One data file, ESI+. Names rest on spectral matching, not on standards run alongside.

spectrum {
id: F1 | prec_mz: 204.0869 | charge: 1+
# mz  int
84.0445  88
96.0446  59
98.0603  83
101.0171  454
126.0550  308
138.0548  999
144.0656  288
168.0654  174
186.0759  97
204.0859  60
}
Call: Level 2: N-acetylglucosamine | C8H15NO6 | [M+H-H2O]+ | CC(O)=NC1C(O)OC(CO)C(O)C1O Ambiguous: N-Acetyl-D-Mannosamine (CC(=O)NC(C=O)C(O)C(O)C(O)CO) fits too. Elutes at 0.9 min.
Peaks: 84.0445 = C4H6NO+; 96.0446 = C5H6NO+; 98.0603 = C5H8NO+; 126.0550 = C6H8NO2+; 138.0548 = C7H8NO2+; 144.0656 = C6H10NO3+; 168.0654 = C8H10NO3+; 186.0759 = C8H12NO4+; 204.0859 = precursor

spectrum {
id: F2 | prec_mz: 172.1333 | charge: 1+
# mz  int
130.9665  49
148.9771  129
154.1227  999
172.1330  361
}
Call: C9H18NO2+; most likely C9H17NO2 as [M+H]+. No structure assigned. Elutes at 1.0 min.
Peaks: 154.1227 = C9H16NO+; 172.1330 = precursor

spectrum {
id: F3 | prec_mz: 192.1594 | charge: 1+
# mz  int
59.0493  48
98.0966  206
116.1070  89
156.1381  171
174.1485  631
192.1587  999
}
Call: Triisopropanolamine, C9H21NO3, [M+H]+, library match (level 2). SMILES CC(O)CN(CC(C)O)CC(C)O. Elutes at 1.1 min.
Peaks: 59.0493 = C3H7O+; 98.0966 = C6H12N+; 116.1070 = C6H14NO+; 156.1381 = C9H18NO+; 174.1485 = C9H20NO2+; 192.1587 = precursor

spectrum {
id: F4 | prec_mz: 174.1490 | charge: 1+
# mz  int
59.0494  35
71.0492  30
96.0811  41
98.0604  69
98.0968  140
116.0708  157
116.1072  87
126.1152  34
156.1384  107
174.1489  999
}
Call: The ion is C9H20NO2+. Elutes at 1.1 min.
Peaks: 59.0494 = C3H7O+; 71.0492 = C4H7O+; 96.0811 = C6H10N+; 98.0968 = C6H12N+; 116.0708 = C5H10NO2+; 116.1072 = C6H14NO+; 156.1384 = C9H18NO+; 174.1489 = precursor

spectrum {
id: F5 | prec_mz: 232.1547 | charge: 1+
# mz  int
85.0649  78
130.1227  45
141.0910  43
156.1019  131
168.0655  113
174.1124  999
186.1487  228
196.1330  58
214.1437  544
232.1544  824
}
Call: The ion is C11H22NO4+. Elutes at 1.1 min.
Peaks: 85.0649 = C5H9O+; 130.1227 = C7H16NO+; 141.0910 = C8H13O2+; 156.1019 = C8H14NO2+; 174.1124 = C8H16NO3+; 186.1487 = C10H20NO2+; 196.1330 = C11H18NO2+; 214.1437 = C11H20NO3+; 232.1544 = precursor

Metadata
Species named by the depositors: Cyanobacteria
Instrument: Q Exactive
Preparation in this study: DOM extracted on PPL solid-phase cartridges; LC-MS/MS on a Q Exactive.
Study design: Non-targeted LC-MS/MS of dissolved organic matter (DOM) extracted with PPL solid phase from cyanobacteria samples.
Material: dissolved organic matter PPL extract
Extract: PPL solid phase extraction
Title: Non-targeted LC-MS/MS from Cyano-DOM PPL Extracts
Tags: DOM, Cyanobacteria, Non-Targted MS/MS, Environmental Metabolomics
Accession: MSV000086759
